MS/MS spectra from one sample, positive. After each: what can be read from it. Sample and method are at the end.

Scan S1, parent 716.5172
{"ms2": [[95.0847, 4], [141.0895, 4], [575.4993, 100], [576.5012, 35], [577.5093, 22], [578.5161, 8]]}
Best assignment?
PE 34:2, C39H74NO8P, [M+H]+; phosphatidylethanolamine by its class-specific fragments. tR 37.4 min.

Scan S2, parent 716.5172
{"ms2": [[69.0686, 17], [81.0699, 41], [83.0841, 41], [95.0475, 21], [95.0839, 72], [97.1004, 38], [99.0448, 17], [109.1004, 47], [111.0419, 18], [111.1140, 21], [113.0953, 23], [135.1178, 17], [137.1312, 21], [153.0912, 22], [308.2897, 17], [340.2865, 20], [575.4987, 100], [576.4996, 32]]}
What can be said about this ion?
Fragments are those of a phosphatidylethanolamine. Mass fits PE 34:2, C39H74NO8P, as [M+H]+. tR 37.4 min.

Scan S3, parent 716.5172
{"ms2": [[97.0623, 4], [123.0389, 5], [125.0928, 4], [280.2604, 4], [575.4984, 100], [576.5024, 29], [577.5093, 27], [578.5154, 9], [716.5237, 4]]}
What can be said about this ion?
Fragments are those of a phosphatidylethanolamine. Mass fits PE 34:2, C39H74NO8P, as [M+H]+. tR 37.5 min.

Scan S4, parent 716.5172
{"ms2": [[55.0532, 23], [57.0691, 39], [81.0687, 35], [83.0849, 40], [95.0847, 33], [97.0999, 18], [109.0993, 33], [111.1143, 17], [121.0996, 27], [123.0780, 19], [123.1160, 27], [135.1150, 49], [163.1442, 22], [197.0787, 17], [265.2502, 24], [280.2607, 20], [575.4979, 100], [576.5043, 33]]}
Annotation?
Fragments are those of a phosphatidylethanolamine. Mass fits PE 34:2, C39H74NO8P, as [M+H]+. tR 37.5 min.

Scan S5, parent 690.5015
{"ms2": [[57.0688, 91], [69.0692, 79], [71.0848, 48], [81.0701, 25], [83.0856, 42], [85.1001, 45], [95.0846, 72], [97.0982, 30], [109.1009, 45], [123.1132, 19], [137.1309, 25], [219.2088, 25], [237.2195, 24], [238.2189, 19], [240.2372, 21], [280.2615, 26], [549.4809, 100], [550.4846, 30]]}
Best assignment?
phosphatidylethanolamine; PE 32:1; C37H72NO8P; [M+H]+. Only the total of carbons and double bonds is known. tR 37.6 min.

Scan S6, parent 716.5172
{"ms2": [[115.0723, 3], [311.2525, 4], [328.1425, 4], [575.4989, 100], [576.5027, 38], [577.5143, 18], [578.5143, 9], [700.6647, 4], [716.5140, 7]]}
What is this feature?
phosphatidylethanolamine; PE 34:2; C39H74NO8P; [M+H]+. Only the total of carbons and double bonds is known. tR 37.6 min.

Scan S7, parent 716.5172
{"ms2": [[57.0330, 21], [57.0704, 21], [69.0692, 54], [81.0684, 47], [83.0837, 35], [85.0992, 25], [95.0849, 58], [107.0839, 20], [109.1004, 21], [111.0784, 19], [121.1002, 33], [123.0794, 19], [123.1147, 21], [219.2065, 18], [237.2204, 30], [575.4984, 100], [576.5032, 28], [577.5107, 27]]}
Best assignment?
Level 3: PE 34:2 | C39H74NO8P | [M+H]+. tR 37.6 min.

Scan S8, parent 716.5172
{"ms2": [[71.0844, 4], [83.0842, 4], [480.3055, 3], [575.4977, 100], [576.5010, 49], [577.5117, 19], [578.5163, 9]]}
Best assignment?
[M+H]+ of PE 34:2, C39H74NO8P (rule-based lipid annotation). tR 37.6 min.

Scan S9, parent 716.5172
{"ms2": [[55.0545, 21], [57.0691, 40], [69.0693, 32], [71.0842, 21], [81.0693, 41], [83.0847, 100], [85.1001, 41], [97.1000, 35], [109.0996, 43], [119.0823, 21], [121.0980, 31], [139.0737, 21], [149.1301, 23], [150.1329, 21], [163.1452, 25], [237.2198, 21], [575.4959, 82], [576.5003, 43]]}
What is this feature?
PE 34:2, C39H74NO8P, [M+H]+; phosphatidylethanolamine by its class-specific fragments. tR 37.7 min.

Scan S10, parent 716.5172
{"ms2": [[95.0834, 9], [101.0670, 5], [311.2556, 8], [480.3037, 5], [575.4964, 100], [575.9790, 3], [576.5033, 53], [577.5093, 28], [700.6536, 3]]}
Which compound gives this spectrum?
Level 3: PE 34:2 | C39H74NO8P | [M+H]+. tR 37.7 min.

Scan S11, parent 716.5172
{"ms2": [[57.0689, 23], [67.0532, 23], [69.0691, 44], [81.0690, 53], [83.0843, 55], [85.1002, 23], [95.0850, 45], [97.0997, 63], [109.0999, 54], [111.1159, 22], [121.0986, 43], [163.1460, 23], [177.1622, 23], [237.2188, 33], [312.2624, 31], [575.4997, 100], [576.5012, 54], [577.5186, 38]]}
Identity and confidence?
PE 34:2, C39H74NO8P, [M+H]+; phosphatidylethanolamine by its class-specific fragments. tR 37.7 min.

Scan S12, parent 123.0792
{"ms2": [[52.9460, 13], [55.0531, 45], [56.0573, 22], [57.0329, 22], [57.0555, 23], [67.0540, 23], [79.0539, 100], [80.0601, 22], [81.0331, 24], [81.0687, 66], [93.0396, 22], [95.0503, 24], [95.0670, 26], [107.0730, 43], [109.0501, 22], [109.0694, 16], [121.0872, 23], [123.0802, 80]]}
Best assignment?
Composition C8H11O+; not identified further. Confidence 0.93. tR 37.7 min.
Candidates for C8H10O [M+H]+, with the chance of each: 1-methylbicyclo[3.2.0]hept-2-en-6-one, CC12C=CCC1C(=O)C2, p=0.14; tricyclo[3.3.0.02,4]octan-7-one, O=C1CC2C(C1)C1CC21, p=0.06; 5,5-dimethyl-7-oxabicyclo[2.2.1]hepta-1,3-diene, CC1(C)Cc2ccc1o2, p=0.04; other, p=0.76

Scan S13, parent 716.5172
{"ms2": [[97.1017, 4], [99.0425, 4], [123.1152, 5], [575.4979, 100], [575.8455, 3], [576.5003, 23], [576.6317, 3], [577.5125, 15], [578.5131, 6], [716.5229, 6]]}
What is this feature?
phosphatidylethanolamine; PE 34:2; C39H74NO8P; [M+H]+. tR 37.8 min.

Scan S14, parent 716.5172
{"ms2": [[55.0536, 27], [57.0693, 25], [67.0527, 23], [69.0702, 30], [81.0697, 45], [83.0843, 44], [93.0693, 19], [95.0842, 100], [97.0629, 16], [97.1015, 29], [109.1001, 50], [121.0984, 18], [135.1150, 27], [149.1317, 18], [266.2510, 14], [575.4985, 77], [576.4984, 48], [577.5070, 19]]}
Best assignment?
PE 34:2, C39H74NO8P, [M+H]+; phosphatidylethanolamine by its class-specific fragments. tR 37.8 min.

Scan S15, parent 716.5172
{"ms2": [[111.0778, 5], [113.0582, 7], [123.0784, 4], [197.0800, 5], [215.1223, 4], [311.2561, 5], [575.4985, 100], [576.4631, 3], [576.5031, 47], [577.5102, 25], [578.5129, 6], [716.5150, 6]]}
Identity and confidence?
phosphatidylethanolamine; PE 34:2; C39H74NO8P; [M+H]+. tR 37.9 min.

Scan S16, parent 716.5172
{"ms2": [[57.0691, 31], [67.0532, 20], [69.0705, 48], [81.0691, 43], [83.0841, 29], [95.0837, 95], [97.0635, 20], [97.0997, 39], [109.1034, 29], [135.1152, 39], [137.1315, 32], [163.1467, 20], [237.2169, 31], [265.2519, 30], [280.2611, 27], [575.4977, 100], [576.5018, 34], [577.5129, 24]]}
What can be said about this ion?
Fragments are those of a phosphatidylethanolamine. Mass fits PE 34:2, C39H74NO8P, as [M+H]+. tR 37.9 min.

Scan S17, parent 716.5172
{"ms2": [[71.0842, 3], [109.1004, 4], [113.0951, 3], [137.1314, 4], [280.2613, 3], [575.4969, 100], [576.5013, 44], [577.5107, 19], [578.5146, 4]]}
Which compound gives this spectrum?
PE 34:2, C39H74NO8P, [M+H]+; phosphatidylethanolamine by its class-specific fragments. tR 38.0 min.

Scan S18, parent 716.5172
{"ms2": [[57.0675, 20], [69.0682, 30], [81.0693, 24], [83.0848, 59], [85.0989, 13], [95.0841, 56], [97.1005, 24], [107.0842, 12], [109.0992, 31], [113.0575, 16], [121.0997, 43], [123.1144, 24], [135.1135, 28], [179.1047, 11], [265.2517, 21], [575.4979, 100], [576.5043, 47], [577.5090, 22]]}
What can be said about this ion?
Lipid: PE 34:2 (C39H74NO8P, [M+H]+). tR 38.0 min.

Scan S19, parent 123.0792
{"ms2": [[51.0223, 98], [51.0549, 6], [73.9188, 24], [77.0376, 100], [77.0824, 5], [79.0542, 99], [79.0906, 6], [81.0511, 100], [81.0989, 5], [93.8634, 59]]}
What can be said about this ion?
Ion C8H11O+, likely [M+H]+ of C8H10O; structure open. Confidence 0.98. tR 38.1 min.
Candidates for C8H10O [M+H]+, with the chance of each: 2-Ethylphenol, CCc1ccccc1O, p=0.28; Ethyl phenyl ether, CCOc1ccccc1, p=0.08; 3,4-Xylenol, Cc1ccc(O)cc1C, p=0.05; other, p=0.59

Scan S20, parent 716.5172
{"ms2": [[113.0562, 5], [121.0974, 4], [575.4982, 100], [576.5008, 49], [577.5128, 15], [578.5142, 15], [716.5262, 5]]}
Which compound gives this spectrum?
Lipid: PE 34:2 (C39H74NO8P, [M+H]+). tR 38.1 min.

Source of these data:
Organism: Brachypodium distachyon and Pseudomonas fluorescens
Acquired on: 6520 Quadrupole Time-of-Flight LC/MS
Preparation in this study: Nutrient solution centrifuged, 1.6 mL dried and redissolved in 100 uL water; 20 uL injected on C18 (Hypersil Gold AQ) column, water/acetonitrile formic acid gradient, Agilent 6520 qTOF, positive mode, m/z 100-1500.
Material: plant growth solution
Strain: Bd21 and SBW25
Study: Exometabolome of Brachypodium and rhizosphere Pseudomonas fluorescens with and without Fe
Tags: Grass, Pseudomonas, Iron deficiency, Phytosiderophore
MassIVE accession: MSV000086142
